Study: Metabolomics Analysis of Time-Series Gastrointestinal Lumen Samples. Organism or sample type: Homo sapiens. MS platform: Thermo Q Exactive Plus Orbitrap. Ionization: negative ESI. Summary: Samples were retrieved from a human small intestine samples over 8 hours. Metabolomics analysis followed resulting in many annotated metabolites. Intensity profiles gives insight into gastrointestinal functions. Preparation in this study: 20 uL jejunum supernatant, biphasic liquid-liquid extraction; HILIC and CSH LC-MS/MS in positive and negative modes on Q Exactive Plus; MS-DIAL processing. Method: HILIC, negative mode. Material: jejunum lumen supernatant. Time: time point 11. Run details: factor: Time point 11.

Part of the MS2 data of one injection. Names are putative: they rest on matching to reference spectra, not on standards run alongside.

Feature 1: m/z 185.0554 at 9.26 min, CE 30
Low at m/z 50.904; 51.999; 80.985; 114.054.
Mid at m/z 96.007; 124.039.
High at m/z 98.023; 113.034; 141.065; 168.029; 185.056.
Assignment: Best ion formula, uncertain: C7H9N2O4-. Possibly formed in the source.
Assigned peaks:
  96.007: C4H2NO2-
  98.023: C4H4NO2-
  113.034: C4H5N2O2-
  114.054: C5H8NO2-
  124.039: C6H6NO2-
  141.065: C6H9N2O2-
  168.029: C7H6NO4-
  185.056: precursor

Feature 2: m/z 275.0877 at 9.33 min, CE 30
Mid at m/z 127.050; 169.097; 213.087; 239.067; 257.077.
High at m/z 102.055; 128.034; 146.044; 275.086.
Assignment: Composition C10H15N2O7-; not identified further.
Assigned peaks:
  102.055: C4H8NO2-
  127.050: C5H7N2O2-
  128.034: C5H6NO3-
  146.044: C5H8NO4-
  169.097: C8H13N2O2-
  213.087: C9H13N2O4-
  257.077: C10H13N2O6-
  275.086: precursor

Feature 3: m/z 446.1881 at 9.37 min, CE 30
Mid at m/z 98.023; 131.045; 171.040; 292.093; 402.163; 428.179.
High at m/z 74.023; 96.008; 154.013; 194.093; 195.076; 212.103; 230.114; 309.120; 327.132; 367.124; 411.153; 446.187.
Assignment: C17H28N5O9-; most likely C17H29N5O9 as [M-H]-. No structure assigned.
Assigned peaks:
  74.023: C2H4NO2-
  96.008: C4H2NO2-
  98.023: C4H4NO2-
  131.045: C4H7N2O3-
  154.013: C6H4NO4-
  171.040: C6H7N2O4-
  194.093: C9H12N3O2-
  195.076: C9H11N2O3-
  212.103: C9H14N3O3-
  367.124: C15H19N4O7-
  446.187: precursor

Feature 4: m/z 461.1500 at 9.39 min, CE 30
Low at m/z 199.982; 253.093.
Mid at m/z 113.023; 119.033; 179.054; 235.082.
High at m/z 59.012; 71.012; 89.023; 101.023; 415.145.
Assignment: Composition C16H29O15-; not identified further.
Assigned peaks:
  59.012: C2H3O2-
  71.012: C3H3O2-
  89.023: C3H5O3-
  101.023: C4H5O3-
  113.023: C5H5O3-
  119.033: C4H7O4-
  179.054: C6H11O6-
  235.082: C9H15O7-
  415.145: C15H27O13-

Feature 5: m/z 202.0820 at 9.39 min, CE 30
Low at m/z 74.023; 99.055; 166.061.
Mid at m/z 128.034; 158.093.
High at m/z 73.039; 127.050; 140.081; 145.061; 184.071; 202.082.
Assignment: [M-H]- of Glycyl-L-glutamine (C7H13N3O4); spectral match. N=C(O)CCC(N=C(O)CN)C(=O)O.
Assigned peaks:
  73.039: C2H5N2O-
  74.023: C2H4NO2- glycinate
  99.055: C4H7N2O-
  127.050: C5H7N2O2-
  128.034: C5H6NO3- from *C(CCC(=N)O)C(=O)O
  140.081: C6H10N3O-
  145.061: C5H9N2O3- from *CC(N=C(O)CN)C(=O)O
  158.093: C6H12N3O2-
  166.061: C7H8N3O2-
  184.071: C7H10N3O3-
  202.082: precursor

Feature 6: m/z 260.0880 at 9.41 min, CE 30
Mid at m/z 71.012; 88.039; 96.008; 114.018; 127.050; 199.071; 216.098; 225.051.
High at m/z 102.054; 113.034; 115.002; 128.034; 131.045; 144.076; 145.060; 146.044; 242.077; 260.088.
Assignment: C9H14N3O6-; most likely C9H15N3O6 as [M-H]-. No structure assigned.
Assigned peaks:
  71.012: C3H3O2-
  88.039: C3H6NO2-
  96.008: C4H2NO2-
  102.054: C4H8NO2-
  113.034: C4H5N2O2-
  114.018: C4H4NO3-
  115.002: C4H3O4-
  127.050: C5H7N2O2-
  128.034: C5H6NO3-
  131.045: C4H7N2O3-
  144.076: C5H10N3O2-
  145.060: C5H9N2O3-
  146.044: C5H8NO4-
  199.071: C8H11N2O4-
  216.098: C8H14N3O4-
  225.051: C9H9N2O5-
  242.077: C9H12N3O5-
  260.088: precursor
Ranked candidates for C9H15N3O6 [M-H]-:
  Gly-Gly-Glu, NCC(=O)NCC(=O)NC(CCC(=O)O)C(=O)O: 6%
  Asn-Glu, NC(=O)CC(N)C(=O)NC(CCC(=O)O)C(=O)O: 4%
  something else: 90%

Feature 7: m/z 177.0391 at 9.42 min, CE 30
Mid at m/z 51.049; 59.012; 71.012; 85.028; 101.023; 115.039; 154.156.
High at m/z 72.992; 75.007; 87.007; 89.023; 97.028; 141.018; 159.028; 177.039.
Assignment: Composition C6H9O6-; not identified further.
Assigned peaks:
  59.012: C2H3O2-
  71.012: C3H3O2-
  72.992: C2HO3-
  75.007: C2H3O3-
  85.028: C4H5O2-
  87.007: C3H3O3-
  89.023: C3H5O3-
  97.028: C5H5O2-
  101.023: C4H5O3-
  115.039: C5H7O3-
  141.018: C6H5O4-
  159.028: C6H7O5-
  177.039: precursor

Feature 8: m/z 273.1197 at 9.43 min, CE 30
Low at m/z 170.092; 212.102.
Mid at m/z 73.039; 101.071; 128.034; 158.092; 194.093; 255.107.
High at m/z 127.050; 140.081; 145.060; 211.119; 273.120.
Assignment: Composition C10H17N4O5-; not identified further. Likely class: Carboxylic acids and derivatives.
Assigned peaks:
  73.039: C2H5N2O-
  101.071: C4H9N2O-
  127.050: C5H7N2O2-
  128.034: C5H6NO3-
  140.081: C6H10N3O-
  145.060: C5H9N2O3-
  158.092: C6H12N3O2-
  170.092: C7H12N3O2-
  194.093: C9H12N3O2-
  211.119: C9H15N4O2-
  255.107: C10H15N4O4-
  273.120: precursor

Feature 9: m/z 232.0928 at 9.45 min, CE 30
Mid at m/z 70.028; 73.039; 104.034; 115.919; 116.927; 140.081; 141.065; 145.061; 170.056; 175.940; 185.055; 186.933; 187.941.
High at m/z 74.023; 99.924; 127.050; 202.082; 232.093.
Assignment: C8H14N3O5-; most likely C8H15N3O5 as [M-H]-. No structure assigned.
Assigned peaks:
  70.028: C3H4NO-
  73.039: C2H5N2O-
  74.023: C2H4NO2-
  104.034: C3H6NO3-
  127.050: C5H7N2O2-
  140.081: C6H10N3O-
  141.065: C6H9N2O2-
  145.061: C5H9N2O3-
  170.056: C6H8N3O3-
  185.055: C7H9N2O4-
  202.082: C7H12N3O4-
  232.093: precursor
Ranked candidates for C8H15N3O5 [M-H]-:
  Glutaminyl-serine, NC(=O)CCC(N)C(=O)NC(CO)C(=O)O: 28%
  something else: 72%

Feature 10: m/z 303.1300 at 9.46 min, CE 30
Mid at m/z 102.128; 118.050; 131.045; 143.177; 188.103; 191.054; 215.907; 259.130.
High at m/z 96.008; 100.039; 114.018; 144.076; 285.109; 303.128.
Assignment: C11H19N4O6-; most likely C11H20N4O6 as [M-H]-. No structure assigned.
Assigned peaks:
  96.008: C4H2NO2-
  100.039: C4H6NO2-
  102.128: C6H16N-
  114.018: C4H4NO3-
  118.050: C4H8NO3-
  131.045: C4H7N2O3-
  144.076: C5H10N3O2-
  188.103: C7H14N3O3-
  303.128: precursor
Ranked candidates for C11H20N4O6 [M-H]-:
  Thr-Ala-Asn, CC(NC(=O)C(N)C(C)O)C(=O)NC(CC(N)=O)C(=O)O: 17%
  Ala-Thr-Asn, CC(N)C(=O)NC(C(=O)NC(CC(N)=O)C(=O)O)C(C)O: 8%
  something else: 75%

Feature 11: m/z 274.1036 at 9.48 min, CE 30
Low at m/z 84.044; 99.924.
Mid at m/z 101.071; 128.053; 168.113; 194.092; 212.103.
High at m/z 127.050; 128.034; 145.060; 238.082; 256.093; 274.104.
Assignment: Level 2: gamma-Glutamylglutamine | C10H17N3O6 | [M-H]- | NC(=O)CCC(NC(=O)CCC(N)C(=O)O)C(=O)O Alternative with the same formula: Glu-Gln (NC(=O)CCC(NC(=O)C(N)CCC(=O)O)C(=O)O).
Assigned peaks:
  84.044: C4H6NO-
  101.071: C4H9N2O-
  127.050: C5H7N2O2-
  128.034: C5H6NO3-
  145.060: C5H9N2O3-
  194.092: C9H12N3O2-
  212.103: C9H14N3O3-
  238.082: C10H12N3O4-
  256.093: C10H14N3O5-
  274.104: precursor

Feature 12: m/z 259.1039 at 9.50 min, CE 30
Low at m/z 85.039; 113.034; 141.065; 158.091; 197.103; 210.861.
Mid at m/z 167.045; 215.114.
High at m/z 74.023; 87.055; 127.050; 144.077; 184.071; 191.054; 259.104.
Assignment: C9H15N4O5-; most likely C9H16N4O5 as [M-H]-. No structure assigned. Likely class: Carboxylic acids and derivatives.
Assigned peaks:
  74.023: C2H4NO2-
  87.055: C3H7N2O-
  127.050: C5H7N2O2-
  141.065: C6H9N2O2-
  144.077: C5H10N3O2-
  158.091: C6H12N3O2-
  167.045: C7H7N2O3-
  184.071: C7H10N3O3-
  197.103: C8H13N4O2-
  215.114: C8H15N4O3-
  259.104: precursor
Ranked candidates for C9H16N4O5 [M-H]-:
  Gln-Gly-Gly, NC(=O)CCC(N)C(=O)NCC(=O)NCC(=O)O: 7%
  Gly-Gln-Gly, NCC(=O)NC(CCC(N)=O)C(=O)NCC(=O)O: 4%
  something else: 89%

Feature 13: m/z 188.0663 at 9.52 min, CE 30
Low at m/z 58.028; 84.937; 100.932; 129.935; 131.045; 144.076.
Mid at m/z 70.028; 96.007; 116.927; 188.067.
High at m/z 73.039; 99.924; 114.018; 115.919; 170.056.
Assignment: Composition C6H10N3O4-; not identified further. Possibly formed in the source.
Assigned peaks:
  70.028: C3H4NO-
  73.039: C2H5N2O-
  96.007: C4H2NO2-
  114.018: C4H4NO3-
  131.045: C4H7N2O3-
  170.056: C6H8N3O3-
  188.067: precursor

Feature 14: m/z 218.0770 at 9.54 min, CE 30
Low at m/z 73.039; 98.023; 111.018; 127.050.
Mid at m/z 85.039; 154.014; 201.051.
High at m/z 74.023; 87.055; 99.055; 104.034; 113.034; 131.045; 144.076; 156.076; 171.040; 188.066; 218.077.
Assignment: C7H12N3O5-; most likely C7H13N3O5 as [M-H]-. No structure assigned.
Assigned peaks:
  74.023: C2H4NO2-
  85.039: C3H5N2O-
  87.055: C3H7N2O-
  99.055: C4H7N2O-
  104.034: C3H6NO3-
  111.018: C4H3N2O2-
  113.034: C4H5N2O2-
  127.050: C5H7N2O2-
  131.045: C4H7N2O3-
  144.076: C5H10N3O2-
  154.014: C6H4NO4-
  156.076: C6H10N3O2-
  171.040: C6H7N2O4-
  188.066: C6H10N3O4-
  201.051: C7H9N2O5-
  218.077: precursor
Ranked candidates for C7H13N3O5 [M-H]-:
  Gly-Gly-Ser, NCC(=O)NCC(=O)NC(CO)C(=O)O: 35%
  Asparaginyl-Serine, NC(=O)CC(N)C(=O)NC(CO)C(=O)O: 5%
  something else: 60%

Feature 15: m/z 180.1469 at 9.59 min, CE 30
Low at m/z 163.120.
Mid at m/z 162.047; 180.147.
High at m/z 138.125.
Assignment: Not annotated.

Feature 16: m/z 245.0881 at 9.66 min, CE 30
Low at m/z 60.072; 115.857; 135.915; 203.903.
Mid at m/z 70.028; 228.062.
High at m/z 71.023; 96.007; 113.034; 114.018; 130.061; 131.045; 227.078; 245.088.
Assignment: Composition C8H13N4O5-; not identified further.
Assigned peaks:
  71.023: C2H3N2O-
  96.007: C4H2NO2-
  113.034: C4H5N2O2-
  114.018: C4H4NO3-
  130.061: C4H8N3O2-
  131.045: C4H7N2O3-
  228.062: C8H10N3O5-
  245.088: precursor

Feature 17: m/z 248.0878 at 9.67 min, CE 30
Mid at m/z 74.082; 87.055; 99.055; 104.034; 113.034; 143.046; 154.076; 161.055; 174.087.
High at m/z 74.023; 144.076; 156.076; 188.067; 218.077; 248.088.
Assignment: Composition C8H14N3O6-; not identified further.
Assigned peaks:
  74.023: C2H4NO2-
  87.055: C3H7N2O-
  99.055: C4H7N2O-
  104.034: C3H6NO3-
  113.034: C4H5N2O2-
  143.046: C5H7N2O3-
  144.076: C5H10N3O2-
  156.076: C6H10N3O2-
  161.055: C5H9N2O4-
  174.087: C6H12N3O3-
  188.067: C6H10N3O4-
  218.077: C7H12N3O5-
  248.088: precursor

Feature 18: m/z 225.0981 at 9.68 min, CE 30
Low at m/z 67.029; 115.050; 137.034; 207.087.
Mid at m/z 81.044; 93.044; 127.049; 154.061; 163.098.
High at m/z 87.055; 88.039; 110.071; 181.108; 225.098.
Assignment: C9H13N4O3-; most likely C9H14N4O3 as [M-H]-. No structure assigned.
Assigned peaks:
  67.029: C3H3N2-
  81.044: C4H5N2-
  87.055: C3H7N2O-
  88.039: C3H6NO2-
  93.044: C5H5N2-
  110.071: C5H8N3-
  127.049: C5H7N2O2-
  137.034: C6H5N2O2-
  154.061: C6H8N3O2-
  163.098: C8H11N4-
  181.108: C8H13N4O-
  207.087: C9H11N4O2-
  225.098: precursor
Ranked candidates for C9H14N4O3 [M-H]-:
  Alanylhistidine, CC(N)C(=O)NC(Cc1cnc[nH]1)C(=O)O: 42%
  Carnosine, NCCC(=O)NC(Cc1cnc[nH]1)C(=O)O: 34%
  something else: 24%

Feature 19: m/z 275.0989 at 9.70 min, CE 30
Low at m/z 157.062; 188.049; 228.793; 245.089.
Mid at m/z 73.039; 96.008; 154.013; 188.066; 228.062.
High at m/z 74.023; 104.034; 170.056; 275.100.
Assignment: Composition C9H15N4O6-; not identified further.
Assigned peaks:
  73.039: C2H5N2O-
  74.023: C2H4NO2-
  96.008: C4H2NO2-
  104.034: C3H6NO3-
  154.013: C6H4NO4-
  170.056: C6H8N3O3-
  188.066: C6H10N3O4-
  228.062: C8H10N3O5-
  275.100: precursor

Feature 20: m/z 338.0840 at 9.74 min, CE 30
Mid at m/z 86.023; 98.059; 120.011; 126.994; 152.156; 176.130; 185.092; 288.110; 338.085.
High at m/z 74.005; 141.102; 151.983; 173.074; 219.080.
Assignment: C11H20N3O5S2-; most likely C11H21N3O5S2 as [M-H]-. No structure assigned.
Assigned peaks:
  74.005: C2H4NS-
  86.023: C3H4NO2-
  120.011: C3H6NO2S-
  141.102: C7H13N2O-
  151.983: C3H6NO2S2-
  173.074: C7H13N2OS-
  185.092: C8H13N2O3-
  219.080: C8H15N2O3S-
  338.085: precursor
Ranked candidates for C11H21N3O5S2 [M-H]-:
  CC(C)C(N)C(=O)NC(CSSCC(N)C(=O)O)C(=O)O (in silico): 17%
  CC(C)C(NC(=O)C(N)CSSCC(N)C(=O)O)C(=O)O (in silico): 3%
  CC(C)C(N)C(=O)C(SSCC(N)C(=O)O)C(N)C(=O)O: 3%
  NCCCCC(=O)NC(CSSCC(N)C(=O)O)C(=O)O (in silico): 3%
  something else: 74%

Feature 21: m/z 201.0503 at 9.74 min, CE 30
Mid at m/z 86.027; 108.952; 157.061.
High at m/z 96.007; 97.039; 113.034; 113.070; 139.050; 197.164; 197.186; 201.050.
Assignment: Best ion formula, uncertain: C7H9N2O5-.
Assigned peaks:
  96.007: C4H2NO2-
  97.039: C4H5N2O-
  113.034: C4H5N2O2-
  113.070: C5H9N2O-
  139.050: C6H7N2O2-
  157.061: C6H9N2O3-
  201.050: precursor

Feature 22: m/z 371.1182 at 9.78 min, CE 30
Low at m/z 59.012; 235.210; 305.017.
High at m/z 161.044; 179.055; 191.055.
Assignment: Composition C13H23O12-; not identified further.
Assigned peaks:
  59.012: C2H3O2-
  161.044: C6H9O5-
  179.055: C6H11O6-
  191.055: C7H11O6-

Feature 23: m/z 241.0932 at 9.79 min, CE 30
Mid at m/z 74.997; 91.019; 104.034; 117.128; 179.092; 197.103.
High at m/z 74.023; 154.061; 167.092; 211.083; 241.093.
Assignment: C9H13N4O4-; most likely C9H14N4O4 as [M-H]-. No structure assigned.
Assigned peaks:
  74.023: C2H4NO2-
  104.034: C3H6NO3-
  154.061: C6H8N3O2-
  167.092: C7H11N4O-
  179.092: C8H11N4O-
  197.103: C8H13N4O2-
  211.083: C8H11N4O3-
  241.093: precursor
Ranked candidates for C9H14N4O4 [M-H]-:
  Histidylserine, NC(Cc1c[nH]cn1)C(=O)NC(CO)C(=O)O: 16%
  something else: 84%

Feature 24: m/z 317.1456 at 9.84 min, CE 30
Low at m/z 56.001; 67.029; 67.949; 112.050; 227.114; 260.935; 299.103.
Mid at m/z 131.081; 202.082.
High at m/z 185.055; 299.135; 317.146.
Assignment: Composition C12H21N4O6-; not identified further.
Assigned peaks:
  67.029: C3H3N2-
  112.050: C4H6N3O-
  131.081: C5H11N2O2-
  185.055: C7H9N2O4-
  202.082: C7H12N3O4-
  299.135: C12H19N4O5-
  317.146: precursor

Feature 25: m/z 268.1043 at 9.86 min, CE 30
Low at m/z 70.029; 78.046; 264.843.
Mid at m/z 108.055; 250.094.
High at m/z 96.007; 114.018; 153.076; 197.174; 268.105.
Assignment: Composition C10H14N5O4-; not identified further.
Assigned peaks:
  70.029: C3H4NO-
  96.007: C4H2NO2-
  108.055: C5H6N3-
  114.018: C4H4NO3-
  153.076: C6H9N4O-
  250.094: C10H12N5O3-
  268.105: precursor

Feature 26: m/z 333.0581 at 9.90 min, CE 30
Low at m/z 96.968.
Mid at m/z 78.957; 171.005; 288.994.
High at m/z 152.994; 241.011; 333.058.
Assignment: C9H18O11P-; most likely C9H19O11P as [M-H]-. No structure assigned.
Assigned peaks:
  78.957: O3P-
  96.968: H2O4P-
  152.994: C3H6O5P-
  171.005: C3H8O6P-
  241.011: C6H10O8P-
  288.994: C6H10O11P-
  333.058: precursor
Ranked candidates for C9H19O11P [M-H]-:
  Glycerylphosphoinositol, O=P(O)(OCC(O)CO)OC1C(O)C(O)C(O)C(O)C1O: 49%
  O=P(O)(OCC(O)CO)OC1OC(CO)C(O)C(O)C1O: 7%
  O=P(O)(OC(CO)CO)OC1C(O)C(O)C(O)C(O)C1O (in silico): 3%
  something else: 41%

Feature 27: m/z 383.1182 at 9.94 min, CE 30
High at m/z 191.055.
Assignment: Composition C14H23O12-; not identified further.
Assigned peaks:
  191.055: C7H11O6-

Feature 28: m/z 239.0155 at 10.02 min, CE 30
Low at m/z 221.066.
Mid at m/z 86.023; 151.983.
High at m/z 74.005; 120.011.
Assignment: Putatively Cystine (C6H12N2O4S2, [M-H]-): C(N)(CSSCC(N)C(=O)O)C(=O)O.
Assigned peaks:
  74.005: C2H4NS-
  86.023: C3H4NO2-
  120.011: C3H6NO2S-
  151.983: C3H6NO2S2-

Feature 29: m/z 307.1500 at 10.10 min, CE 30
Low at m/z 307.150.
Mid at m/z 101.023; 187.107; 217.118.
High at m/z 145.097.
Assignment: Composition C12H23N2O7-; not identified further.
Assigned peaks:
  101.023: C4H5O3-
  145.097: C6H13N2O2-
  187.107: C8H15N2O3-
  217.118: C9H17N2O4-
  307.150: precursor

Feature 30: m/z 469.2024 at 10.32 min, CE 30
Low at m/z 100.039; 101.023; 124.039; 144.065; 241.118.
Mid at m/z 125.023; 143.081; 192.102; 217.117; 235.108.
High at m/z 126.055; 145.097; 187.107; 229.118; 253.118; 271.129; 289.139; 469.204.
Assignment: C18H33N2O12-; most likely C18H34N2O12 as [M-H]-. No structure assigned.
Assigned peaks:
  100.039: C4H6NO2-
  124.039: C6H6NO2-
  125.023: C6H5O3-
  126.055: C6H8NO2-
  143.081: C6H11N2O2-
  145.097: C6H13N2O2-
  187.107: C8H15N2O3-
  192.102: C11H14NO2-
  217.117: C9H17N2O4-
  229.118: C10H17N2O4-
  235.108: C12H15N2O3-
  241.118: C11H17N2O4-
  253.118: C12H17N2O4-
  289.139: C12H21N2O6-
  469.204: precursor
Ranked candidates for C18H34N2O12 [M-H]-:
  NC(CCCCNCC(=O)C(O)C(OC1OC(CO)C(O)C(O)C1O)C(O)CO)C(=O)O: 21%
  NC(CCCCNCC1(O)OCC(O)C(OC2OC(CO)C(O)C(O)C2O)C1O)C(=O)O: 10%
  something else: 69%
